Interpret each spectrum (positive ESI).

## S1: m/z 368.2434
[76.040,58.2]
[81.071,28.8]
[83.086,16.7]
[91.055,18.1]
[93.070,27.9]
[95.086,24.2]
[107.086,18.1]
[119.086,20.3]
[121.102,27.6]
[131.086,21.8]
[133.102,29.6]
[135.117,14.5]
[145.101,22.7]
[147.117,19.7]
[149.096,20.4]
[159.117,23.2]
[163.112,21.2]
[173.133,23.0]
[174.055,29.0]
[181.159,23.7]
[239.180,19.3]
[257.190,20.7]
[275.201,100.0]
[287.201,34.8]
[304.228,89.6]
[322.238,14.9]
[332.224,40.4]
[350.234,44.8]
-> Ion formula C20H34NO5+; adduct and structure open. RT = 767 s.
Peaks: 350.234 = C20H32NO4+ | 332.224 = C20H30NO3+ | 322.238 = C19H32NO3+ | 304.228 = C19H30NO2+ | 287.201 = C19H27O2+ | 275.201 = C18H27O2+ | 257.190 = C18H25O+ | 239.180 = C18H23+ | 181.159 = C12H21O+ | 174.055 = C10H8NO2+ | 173.133 = C13H17+ | 163.112 = C11H15O+ | 159.117 = C12H15+ | 149.096 = C10H13O+ | 147.117 = C11H15+ | 145.101 = C11H13+ | 135.117 = C10H15+ | 133.102 = C10H13+ | 131.086 = C10H11+ | 121.102 = C9H13+ | 119.086 = C9H11+ | 107.086 = C8H11+ | 95.086 = C7H11+ | 93.070 = C7H9+ | 91.055 = C7H7+ | 83.086 = C6H11+ | 81.071 = C6H9+ | 76.040 = C2H6NO2+

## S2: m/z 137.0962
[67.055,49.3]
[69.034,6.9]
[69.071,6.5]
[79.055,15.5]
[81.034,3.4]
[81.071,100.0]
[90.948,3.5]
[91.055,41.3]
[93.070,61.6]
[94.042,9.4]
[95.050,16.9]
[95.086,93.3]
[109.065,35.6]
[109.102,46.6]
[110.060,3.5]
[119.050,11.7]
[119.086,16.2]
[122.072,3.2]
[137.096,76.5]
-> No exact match. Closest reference: Myrtenal, CC1(C)C2CC=C(C=O)C1C2 ([M+H]+ 151.1117), shifted by -14.0157 (-CH2). Ion C9H13O+, neutral C9H12O. Reads as one CH2 fewer (demethylated form or lower homolog). The formula is firmer than the structure. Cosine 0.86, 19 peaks. RT = 838 s.
Peaks: 137.096 = precursor | 119.086 = C9H11+ | 109.102 = C8H13+ | 109.065 = C7H9O+ | 95.086 = C7H11+ | 95.050 = C6H7O+ | 93.070 = C7H9+ | 91.055 = C7H7+ | 81.071 = C6H9+ | 81.034 = C5H5O+ | 79.055 = C6H7+ | 69.071 = C5H9+ | 69.034 = C4H5O+ | 67.055 = C5H7+

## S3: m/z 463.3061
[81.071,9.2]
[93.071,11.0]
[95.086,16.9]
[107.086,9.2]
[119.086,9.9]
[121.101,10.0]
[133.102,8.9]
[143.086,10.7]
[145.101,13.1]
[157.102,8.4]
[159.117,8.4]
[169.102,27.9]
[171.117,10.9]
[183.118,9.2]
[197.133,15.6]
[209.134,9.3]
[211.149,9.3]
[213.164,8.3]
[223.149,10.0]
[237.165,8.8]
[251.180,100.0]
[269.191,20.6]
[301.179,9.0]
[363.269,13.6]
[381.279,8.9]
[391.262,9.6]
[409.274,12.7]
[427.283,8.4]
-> Ion formula C27H43O6+; adduct and structure open. RT = 864 s.
Peaks: 409.274 = C27H37O3+ | 381.279 = C26H37O2+ | 363.269 = C26H35O+ | 269.191 = C19H25O+ | 251.180 = C19H23+ | 237.165 = C18H21+ | 223.149 = C17H19+ | 213.164 = C16H21+ | 211.149 = C16H19+ | 209.134 = C16H17+ | 197.133 = C15H17+ | 183.118 = C14H15+ | 171.117 = C13H15+ | 169.102 = C13H13+ | 159.117 = C12H15+ | 157.102 = C12H13+ | 145.101 = C11H13+ | 143.086 = C11H11+ | 133.102 = C10H13+ | 121.101 = C9H13+ | 119.086 = C9H11+ | 107.086 = C8H11+ | 95.086 = C7H11+ | 93.071 = C7H9+ | 81.071 = C6H9+

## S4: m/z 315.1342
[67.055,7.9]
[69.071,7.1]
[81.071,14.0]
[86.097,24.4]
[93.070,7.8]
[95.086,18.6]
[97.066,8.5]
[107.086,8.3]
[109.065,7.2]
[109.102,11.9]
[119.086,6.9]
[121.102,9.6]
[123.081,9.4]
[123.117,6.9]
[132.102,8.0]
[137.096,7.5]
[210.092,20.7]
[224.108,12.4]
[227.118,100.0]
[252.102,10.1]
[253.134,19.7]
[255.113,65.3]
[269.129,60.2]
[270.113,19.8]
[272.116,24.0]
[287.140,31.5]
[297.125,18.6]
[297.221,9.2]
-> Ion C17H19N2O4+, likely [M+H]+ of C17H18N2O4; structure open. RT = 768 s.
Peaks: 297.125 = C17H17N2O3+ | 287.140 = C16H19N2O3+ | 272.116 = C15H16N2O3+• | 270.113 = C16H16NO3+ | 269.129 = C16H17N2O2+ | 255.113 = C15H15N2O2+ | 253.134 = C16H17N2O+ | 252.102 = C16H14NO2+ | 227.118 = C14H15N2O+ | 224.108 = C15H14NO+ | 210.092 = C14H12NO+ | 137.096 = C9H13O+ | 123.117 = C9H15+ | 123.081 = C8H11O+ | 121.102 = C9H13+ | 119.086 = C9H11+ | 109.102 = C8H13+ | 109.065 = C7H9O+ | 107.086 = C8H11+ | 97.066 = C6H9O+ | 95.086 = C7H11+ | 93.070 = C7H9+ | 86.097 = C5H12N+ | 81.071 = C6H9+ | 69.071 = C5H9+ | 67.055 = C5H7+
Possible structures for C17H18N2O4 [M+H]+ (probability): 0.08 C=CC1=C(C)C(=O)NC1=Cc1[nH]c(C=O)c(CCC(=O)O)c1C | 0.06 C=CC1=C(C)C(=Cc2[nH]c(C=O)c(CCC(=O)O)c2C)NC1=O | 0.86 something else

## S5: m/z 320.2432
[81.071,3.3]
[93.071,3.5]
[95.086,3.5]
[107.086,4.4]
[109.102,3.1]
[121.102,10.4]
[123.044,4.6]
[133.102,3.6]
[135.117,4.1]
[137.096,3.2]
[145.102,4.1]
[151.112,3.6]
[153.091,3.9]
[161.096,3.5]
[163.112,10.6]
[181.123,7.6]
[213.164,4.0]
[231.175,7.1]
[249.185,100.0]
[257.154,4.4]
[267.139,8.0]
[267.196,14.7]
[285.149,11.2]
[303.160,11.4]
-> Ion C16H34NO5+, likely [M+NH4]+ of C16H30O5; structure open. Likely class: Fatty Acyls. RT = 791 s.
Peaks: 267.196 = C16H27O3+ | 249.185 = C16H25O2+ | 231.175 = C16H23O+ | 163.112 = C11H15O+ | 145.102 = C11H13+ | 135.117 = C10H15+ | 123.044 = C7H7O2+ | 121.102 = C9H13+ | 107.086 = C8H11+

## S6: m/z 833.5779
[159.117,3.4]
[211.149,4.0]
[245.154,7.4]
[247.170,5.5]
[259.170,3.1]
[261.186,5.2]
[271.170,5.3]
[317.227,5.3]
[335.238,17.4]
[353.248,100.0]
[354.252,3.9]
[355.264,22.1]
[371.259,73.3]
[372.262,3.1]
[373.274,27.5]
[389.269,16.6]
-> Unknown. RT = 776 s

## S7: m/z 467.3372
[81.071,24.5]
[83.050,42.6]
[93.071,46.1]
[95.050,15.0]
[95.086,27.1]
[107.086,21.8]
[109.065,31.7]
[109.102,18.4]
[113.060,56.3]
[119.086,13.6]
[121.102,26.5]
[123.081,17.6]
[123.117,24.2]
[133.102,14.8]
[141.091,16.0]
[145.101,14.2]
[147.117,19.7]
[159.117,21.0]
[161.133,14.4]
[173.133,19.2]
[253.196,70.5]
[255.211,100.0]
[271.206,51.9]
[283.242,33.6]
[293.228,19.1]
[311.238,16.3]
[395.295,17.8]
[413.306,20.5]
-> Ion C27H47O6+, likely [M+H]+ of C27H46O6; structure open. RT = 763 s.
Peaks: 413.306 = C27H41O3+ | 395.295 = C27H39O2+ | 255.211 = C19H27+ | 253.196 = C19H25+ | 173.133 = C13H17+ | 161.133 = C12H17+ | 159.117 = C12H15+ | 147.117 = C11H15+ | 145.101 = C11H13+ | 141.091 = C8H13O2+ | 133.102 = C10H13+ | 123.117 = C9H15+ | 123.081 = C8H11O+ | 121.102 = C9H13+ | 119.086 = C9H11+ | 113.060 = C6H9O2+ | 109.102 = C8H13+ | 109.065 = C7H9O+ | 107.086 = C8H11+ | 95.086 = C7H11+ | 95.050 = C6H7O+ | 93.071 = C7H9+ | 83.050 = C5H7O+ | 81.071 = C6H9+

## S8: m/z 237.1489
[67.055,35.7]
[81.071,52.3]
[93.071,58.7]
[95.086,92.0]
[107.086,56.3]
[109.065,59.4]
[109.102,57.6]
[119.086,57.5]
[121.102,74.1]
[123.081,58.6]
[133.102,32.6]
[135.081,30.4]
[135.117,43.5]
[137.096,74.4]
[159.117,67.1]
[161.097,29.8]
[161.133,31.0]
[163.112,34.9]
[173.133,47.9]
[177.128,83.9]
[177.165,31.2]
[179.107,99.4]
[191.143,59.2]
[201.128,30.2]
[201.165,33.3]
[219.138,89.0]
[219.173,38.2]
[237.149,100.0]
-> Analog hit: Walleminone | C=C1CC(O)C(O)C(C)C(=O)CC2C1CC2(C)C | [M+H]+ | delta -16.0313 | -CH4. That gives C14H20O3 ([M+H]+). Treat the relationship as a lead only. RT = 854 s.
Peaks: 237.149 = precursor | 219.138 = C14H19O2+ | 201.128 = C14H17O+ | 179.107 = C11H15O2+ | 177.128 = C12H17O+ | 173.133 = C13H17+ | 163.112 = C11H15O+ | 161.133 = C12H17+ | 161.097 = C11H13O+ | 159.117 = C12H15+ | 137.096 = C9H13O+ | 135.117 = C10H15+ | 135.081 = C9H11O+ | 133.102 = C10H13+ | 123.081 = C8H11O+ | 121.102 = C9H13+ | 119.086 = C9H11+ | 109.102 = C8H13+ | 109.065 = C7H9O+ | 107.086 = C8H11+ | 95.086 = C7H11+ | 93.071 = C7H9+ | 81.071 = C6H9+ | 67.055 = C5H7+

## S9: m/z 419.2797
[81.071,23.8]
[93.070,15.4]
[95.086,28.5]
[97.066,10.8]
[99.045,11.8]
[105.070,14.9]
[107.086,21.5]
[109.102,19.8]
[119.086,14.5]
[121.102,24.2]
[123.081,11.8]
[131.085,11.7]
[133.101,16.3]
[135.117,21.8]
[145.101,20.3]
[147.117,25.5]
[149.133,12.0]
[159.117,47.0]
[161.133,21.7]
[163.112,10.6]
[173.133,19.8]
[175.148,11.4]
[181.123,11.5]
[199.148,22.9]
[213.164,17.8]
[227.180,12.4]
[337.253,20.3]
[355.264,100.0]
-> Ion formula C25H39O5+; adduct and structure open. Likely class: Steroids and steroid derivatives. RT = 853 s.
Peaks: 355.264 = C24H35O2+ | 337.253 = C24H33O+ | 227.180 = C17H23+ | 213.164 = C16H21+ | 199.148 = C15H19+ | 181.123 = C11H17O2+ | 173.133 = C13H17+ | 163.112 = C11H15O+ | 161.133 = C12H17+ | 159.117 = C12H15+ | 149.133 = C11H17+ | 147.117 = C11H15+ | 145.101 = C11H13+ | 135.117 = C10H15+ | 133.101 = C10H13+ | 131.085 = C10H11+ | 123.081 = C8H11O+ | 121.102 = C9H13+ | 119.086 = C9H11+ | 109.102 = C8H13+ | 107.086 = C8H11+ | 105.070 = C8H9+ | 99.045 = C5H7O2+ | 97.066 = C6H9O+ | 95.086 = C7H11+ | 93.070 = C7H9+ | 81.071 = C6H9+

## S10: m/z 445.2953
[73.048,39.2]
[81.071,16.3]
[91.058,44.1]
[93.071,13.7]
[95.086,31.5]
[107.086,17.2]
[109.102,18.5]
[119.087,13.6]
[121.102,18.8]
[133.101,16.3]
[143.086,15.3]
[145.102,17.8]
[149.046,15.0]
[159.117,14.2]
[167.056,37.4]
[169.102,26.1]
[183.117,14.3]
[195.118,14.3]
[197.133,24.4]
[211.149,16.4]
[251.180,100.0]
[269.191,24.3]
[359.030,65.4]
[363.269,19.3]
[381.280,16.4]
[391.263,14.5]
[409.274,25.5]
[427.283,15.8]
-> Ion formula C27H41O5+; adduct and structure open. RT = 864 s.
Peaks: 409.274 = C27H37O3+ | 391.263 = C27H35O2+ | 381.280 = C26H37O2+ | 363.269 = C26H35O+ | 269.191 = C19H25O+ | 251.180 = C19H23+ | 211.149 = C16H19+ | 197.133 = C15H17+ | 195.118 = C15H15+ | 183.117 = C14H15+ | 169.102 = C13H13+ | 159.117 = C12H15+ | 149.046 = C5H9O5+ | 145.102 = C11H13+ | 143.086 = C11H11+ | 133.101 = C10H13+ | 121.102 = C9H13+ | 119.087 = C9H11+ | 109.102 = C8H13+ | 107.086 = C8H11+ | 95.086 = C7H11+ | 93.071 = C7H9+ | 81.071 = C6H9+

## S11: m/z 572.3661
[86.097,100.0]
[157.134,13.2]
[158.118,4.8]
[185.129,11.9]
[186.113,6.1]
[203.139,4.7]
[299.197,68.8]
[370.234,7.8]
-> Ion C27H50N5O8+, likely [M+H]+ of C27H49N5O8; structure open. Likely class: Carboxylic acids and derivatives. RT = 777 s.
Peaks: 370.234 = C18H32N3O5+ | 203.139 = C9H19N2O3+ | 186.113 = C9H16NO3+ | 185.129 = C9H17N2O2+ | 158.118 = C8H16NO2+ | 157.134 = C8H17N2O+ | 86.097 = C5H12N+

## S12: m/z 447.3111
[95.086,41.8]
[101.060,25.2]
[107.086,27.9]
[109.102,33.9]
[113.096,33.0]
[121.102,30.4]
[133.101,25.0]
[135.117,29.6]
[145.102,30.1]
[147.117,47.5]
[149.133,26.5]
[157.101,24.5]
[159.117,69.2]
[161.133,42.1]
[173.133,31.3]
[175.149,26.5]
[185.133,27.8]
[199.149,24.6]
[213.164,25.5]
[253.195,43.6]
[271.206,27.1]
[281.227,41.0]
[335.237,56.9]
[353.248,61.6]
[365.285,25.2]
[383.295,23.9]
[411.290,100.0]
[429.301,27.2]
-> Ion formula C27H43O5+; adduct and structure open. Likely class: Steroids and steroid derivatives. RT = 846 s.
Peaks: 429.301 = C27H41O4+ | 411.290 = C27H39O3+ | 383.295 = C26H39O2+ | 365.285 = C26H37O+ | 353.248 = C24H33O2+ | 335.237 = C24H31O+ | 281.227 = C21H29+ | 271.206 = C19H27O+ | 253.195 = C19H25+ | 213.164 = C16H21+ | 199.149 = C15H19+ | 185.133 = C14H17+ | 175.149 = C13H19+ | 173.133 = C13H17+ | 161.133 = C12H17+ | 159.117 = C12H15+ | 157.101 = C12H13+ | 149.133 = C11H17+ | 147.117 = C11H15+ | 145.102 = C11H13+ | 135.117 = C10H15+ | 133.101 = C10H13+ | 121.102 = C9H13+ | 113.096 = C7H13O+ | 109.102 = C8H13+ | 107.086 = C8H11+ | 101.060 = C5H9O2+ | 95.086 = C7H11+

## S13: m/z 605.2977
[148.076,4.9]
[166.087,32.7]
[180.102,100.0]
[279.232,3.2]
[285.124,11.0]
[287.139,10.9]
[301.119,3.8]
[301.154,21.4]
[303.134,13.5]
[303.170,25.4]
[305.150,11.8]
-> Ion formula C33H41N4O7+; adduct and structure open. Likely class: Tetrapyrroles and derivatives. RT = 775 s.
Peaks: 305.150 = C16H21N2O4+ | 303.170 = C17H23N2O3+ | 303.134 = C16H19N2O4+ | 301.154 = C17H21N2O3+ | 287.139 = C16H19N2O3+ | 285.124 = C16H17N2O3+ | 180.102 = C10H14NO2+ | 166.087 = C9H12NO2+ | 148.076 = C9H10NO+

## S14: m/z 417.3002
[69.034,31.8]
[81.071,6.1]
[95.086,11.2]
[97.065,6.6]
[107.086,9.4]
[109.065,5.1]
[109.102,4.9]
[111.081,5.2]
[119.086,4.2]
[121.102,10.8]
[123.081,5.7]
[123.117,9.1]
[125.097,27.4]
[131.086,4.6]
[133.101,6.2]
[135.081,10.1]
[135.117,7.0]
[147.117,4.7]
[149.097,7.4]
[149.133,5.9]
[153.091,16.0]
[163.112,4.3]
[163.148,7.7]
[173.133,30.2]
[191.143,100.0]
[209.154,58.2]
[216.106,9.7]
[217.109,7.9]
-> Ion formula C26H41O4+; adduct and structure open. RT = 765 s.
Peaks: 209.154 = C13H21O2+ | 191.143 = C13H19O+ | 173.133 = C13H17+ | 163.148 = C12H19+ | 163.112 = C11H15O+ | 153.091 = C9H13O2+ | 149.133 = C11H17+ | 149.097 = C10H13O+ | 147.117 = C11H15+ | 135.117 = C10H15+ | 135.081 = C9H11O+ | 133.101 = C10H13+ | 131.086 = C10H11+ | 125.097 = C8H13O+ | 123.117 = C9H15+ | 123.081 = C8H11O+ | 121.102 = C9H13+ | 119.086 = C9H11+ | 111.081 = C7H11O+ | 109.102 = C8H13+ | 109.065 = C7H9O+ | 107.086 = C8H11+ | 97.065 = C6H9O+ | 95.086 = C7H11+ | 81.071 = C6H9+ | 69.034 = C4H5O+

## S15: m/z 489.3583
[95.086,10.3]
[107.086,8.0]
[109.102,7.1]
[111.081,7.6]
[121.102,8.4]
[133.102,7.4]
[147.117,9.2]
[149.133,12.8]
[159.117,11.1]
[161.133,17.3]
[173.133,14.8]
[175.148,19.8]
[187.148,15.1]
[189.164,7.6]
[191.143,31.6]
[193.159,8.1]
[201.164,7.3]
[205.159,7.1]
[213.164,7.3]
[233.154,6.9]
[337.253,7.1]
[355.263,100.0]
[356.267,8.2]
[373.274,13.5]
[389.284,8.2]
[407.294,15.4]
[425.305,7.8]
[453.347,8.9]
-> Ion formula C30H49O5+; adduct and structure open. RT = 862 s.
Peaks: 425.305 = C28H41O3+ | 389.284 = C28H37O+ | 373.274 = C24H37O3+ | 355.263 = C24H35O2+ | 233.154 = C15H21O2+ | 213.164 = C16H21+ | 205.159 = C14H21O+ | 201.164 = C15H21+ | 193.159 = C13H21O+ | 191.143 = C13H19O+ | 189.164 = C14H21+ | 187.148 = C14H19+ | 175.148 = C13H19+ | 173.133 = C13H17+ | 161.133 = C12H17+ | 159.117 = C12H15+ | 149.133 = C11H17+ | 147.117 = C11H15+ | 133.102 = C10H13+ | 121.102 = C9H13+ | 111.081 = C7H11O+ | 109.102 = C8H13+ | 107.086 = C8H11+ | 95.086 = C7H11+

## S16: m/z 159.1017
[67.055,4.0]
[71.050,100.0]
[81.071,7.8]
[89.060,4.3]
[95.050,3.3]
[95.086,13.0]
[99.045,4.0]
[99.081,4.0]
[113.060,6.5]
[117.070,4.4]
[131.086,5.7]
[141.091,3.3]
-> Ion C8H15O3+, likely [M+H]+ of C8H14O3; structure open. RT = 790 s.
Peaks: 113.060 = C6H9O2+ | 95.086 = C7H11+ | 89.060 = C4H9O2+ | 81.071 = C6H9+ | 71.050 = C4H7O+ | 67.055 = C5H7+

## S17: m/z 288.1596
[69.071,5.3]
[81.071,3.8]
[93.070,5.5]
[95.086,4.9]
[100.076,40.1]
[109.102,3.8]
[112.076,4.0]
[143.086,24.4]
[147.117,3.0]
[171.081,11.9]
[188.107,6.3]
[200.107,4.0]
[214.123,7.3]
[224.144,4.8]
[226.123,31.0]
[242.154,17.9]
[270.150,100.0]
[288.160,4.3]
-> Ion formula C17H22NO3+; adduct and structure open. RT = 800 s.
Peaks: 288.160 = precursor | 270.150 = C17H20NO2+ | 242.154 = C16H20NO+ | 226.123 = C15H16NO+ | 224.144 = C16H18N+ | 214.123 = C14H16NO+ | 188.107 = C12H14NO+ | 171.081 = C12H11O+ | 143.086 = C11H11+ | 100.076 = C5H10NO+ | 95.086 = C7H11+ | 93.070 = C7H9+ | 69.071 = C5H9+

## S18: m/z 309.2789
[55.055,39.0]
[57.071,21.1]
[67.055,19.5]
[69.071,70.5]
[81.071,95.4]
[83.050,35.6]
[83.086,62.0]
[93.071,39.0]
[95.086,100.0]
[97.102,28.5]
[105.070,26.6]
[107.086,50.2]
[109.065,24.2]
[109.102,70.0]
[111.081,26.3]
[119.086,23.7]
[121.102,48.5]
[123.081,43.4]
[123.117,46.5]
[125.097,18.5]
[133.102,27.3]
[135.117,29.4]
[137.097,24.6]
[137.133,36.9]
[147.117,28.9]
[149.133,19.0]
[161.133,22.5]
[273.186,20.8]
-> Ion formula C20H37O2+; adduct and structure open. RT = 781 s.
Peaks: 161.133 = C12H17+ | 149.133 = C11H17+ | 147.117 = C11H15+ | 137.133 = C10H17+ | 137.097 = C9H13O+ | 135.117 = C10H15+ | 133.102 = C10H13+ | 125.097 = C8H13O+ | 123.117 = C9H15+ | 123.081 = C8H11O+ | 121.102 = C9H13+ | 119.086 = C9H11+ | 111.081 = C7H11O+ | 109.102 = C8H13+ | 109.065 = C7H9O+ | 107.086 = C8H11+ | 105.070 = C8H9+ | 97.102 = C7H13+ | 95.086 = C7H11+ | 93.071 = C7H9+ | 83.086 = C6H11+ | 83.050 = C5H7O+ | 81.071 = C6H9+ | 69.071 = C5H9+ | 67.055 = C5H7+ | 57.071 = C4H9+ | 55.055 = C4H7+

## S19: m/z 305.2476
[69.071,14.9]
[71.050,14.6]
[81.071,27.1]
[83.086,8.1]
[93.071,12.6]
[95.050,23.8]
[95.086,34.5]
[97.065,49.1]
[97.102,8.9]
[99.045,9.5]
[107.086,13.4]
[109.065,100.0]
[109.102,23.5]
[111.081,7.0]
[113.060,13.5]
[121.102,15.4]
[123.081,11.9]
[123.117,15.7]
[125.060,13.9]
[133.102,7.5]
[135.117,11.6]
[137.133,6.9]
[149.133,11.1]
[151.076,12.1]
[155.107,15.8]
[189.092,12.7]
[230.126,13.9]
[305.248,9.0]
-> Ion formula C20H33O2+; adduct and structure open. RT = 773 s.
Peaks: 305.248 = precursor | 155.107 = C9H15O2+ | 151.076 = C9H11O2+ | 149.133 = C11H17+ | 137.133 = C10H17+ | 135.117 = C10H15+ | 133.102 = C10H13+ | 125.060 = C7H9O2+ | 123.117 = C9H15+ | 123.081 = C8H11O+ | 121.102 = C9H13+ | 113.060 = C6H9O2+ | 111.081 = C7H11O+ | 109.102 = C8H13+ | 109.065 = C7H9O+ | 107.086 = C8H11+ | 99.045 = C5H7O2+ | 97.102 = C7H13+ | 97.065 = C6H9O+ | 95.086 = C7H11+ | 95.050 = C6H7O+ | 93.071 = C7H9+ | 83.086 = C6H11+ | 81.071 = C6H9+ | 71.050 = C4H7O+ | 69.071 = C5H9+

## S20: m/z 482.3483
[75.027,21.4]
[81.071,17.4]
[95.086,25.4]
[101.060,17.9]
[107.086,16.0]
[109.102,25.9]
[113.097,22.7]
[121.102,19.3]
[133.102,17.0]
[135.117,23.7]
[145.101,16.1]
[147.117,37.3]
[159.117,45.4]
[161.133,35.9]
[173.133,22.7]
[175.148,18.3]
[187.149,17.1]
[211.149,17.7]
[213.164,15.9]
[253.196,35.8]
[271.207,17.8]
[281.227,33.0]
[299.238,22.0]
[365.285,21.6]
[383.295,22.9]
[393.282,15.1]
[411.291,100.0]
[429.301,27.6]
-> Ion C27H48NO6+, likely [M+NH4]+ of C27H44O6; structure open. Likely class: Steroids and steroid derivatives. RT = 846 s.
Peaks: 429.301 = C27H41O4+ | 411.291 = C27H39O3+ | 393.282 = C27H37O2+ | 383.295 = C26H39O2+ | 365.285 = C26H37O+ | 253.196 = C19H25+ | 213.164 = C16H21+ | 211.149 = C16H19+ | 187.149 = C14H19+ | 175.148 = C13H19+ | 173.133 = C13H17+ | 161.133 = C12H17+ | 159.117 = C12H15+ | 147.117 = C11H15+ | 145.101 = C11H13+ | 135.117 = C10H15+ | 133.102 = C10H13+ | 121.102 = C9H13+ | 113.097 = C7H13O+ | 109.102 = C8H13+ | 107.086 = C8H11+ | 101.060 = C5H9O2+ | 95.086 = C7H11+ | 81.071 = C6H9+

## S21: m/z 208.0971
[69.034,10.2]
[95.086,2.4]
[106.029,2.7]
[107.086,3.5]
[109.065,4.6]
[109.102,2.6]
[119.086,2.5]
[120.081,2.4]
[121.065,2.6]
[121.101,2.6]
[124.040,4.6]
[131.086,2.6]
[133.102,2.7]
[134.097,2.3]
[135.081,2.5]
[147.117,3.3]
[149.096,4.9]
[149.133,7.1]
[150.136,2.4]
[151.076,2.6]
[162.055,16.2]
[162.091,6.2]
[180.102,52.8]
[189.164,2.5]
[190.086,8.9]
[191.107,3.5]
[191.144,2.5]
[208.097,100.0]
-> Ion C11H14NO3+, likely [M+H]+ of C11H13NO3; structure open. RT = 820 s.
Peaks: 208.097 = precursor | 190.086 = C11H12NO2+ | 180.102 = C10H14NO2+ | 162.091 = C10H12NO+ | 162.055 = C9H8NO2+ | 151.076 = C9H11O2+ | 149.096 = C10H13O+ | 135.081 = C9H11O+ | 134.097 = C9H12N+ | 133.102 = C10H13+ | 131.086 = C10H11+ | 124.040 = C6H6NO2+ | 121.101 = C9H13+ | 121.065 = C8H9O+ | 120.081 = C8H10N+ | 119.086 = C9H11+ | 109.102 = C8H13+ | 109.065 = C7H9O+ | 107.086 = C8H11+ | 106.029 = C6H4NO+ | 95.086 = C7H11+ | 69.034 = C4H5O+

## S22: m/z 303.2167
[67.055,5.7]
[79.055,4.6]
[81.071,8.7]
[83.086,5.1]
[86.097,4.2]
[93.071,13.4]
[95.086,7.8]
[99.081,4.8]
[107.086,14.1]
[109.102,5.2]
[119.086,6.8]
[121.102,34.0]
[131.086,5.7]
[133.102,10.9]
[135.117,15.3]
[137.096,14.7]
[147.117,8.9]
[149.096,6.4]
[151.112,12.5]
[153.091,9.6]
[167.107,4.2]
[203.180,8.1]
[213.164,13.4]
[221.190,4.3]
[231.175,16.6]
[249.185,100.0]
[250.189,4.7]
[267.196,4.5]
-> Ion C16H31O5+, likely [M+H]+ of C16H30O5; structure open. RT = 789 s.
Peaks: 267.196 = C16H27O3+ | 249.185 = C16H25O2+ | 231.175 = C16H23O+ | 221.190 = C15H25O+ | 213.164 = C16H21+ | 203.180 = C15H23+ | 153.091 = C9H13O2+ | 151.112 = C10H15O+ | 149.096 = C10H13O+ | 147.117 = C11H15+ | 137.096 = C9H13O+ | 135.117 = C10H15+ | 133.102 = C10H13+ | 131.086 = C10H11+ | 121.102 = C9H13+ | 119.086 = C9H11+ | 109.102 = C8H13+ | 107.086 = C8H11+ | 99.081 = C6H11O+ | 95.086 = C7H11+ | 93.071 = C7H9+ | 83.086 = C6H11+ | 81.071 = C6H9+ | 79.055 = C6H7+ | 67.055 = C5H7+

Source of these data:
Sample origin: Mus musculus
Instrument: Q-Exactive
Study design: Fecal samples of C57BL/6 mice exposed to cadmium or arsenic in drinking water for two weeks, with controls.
Run details: time: 2 weeks exposure; method: nanoLC Q-Exactive positive DDA; material: feces; medium: drinking water; strain: C57BL/6
Study: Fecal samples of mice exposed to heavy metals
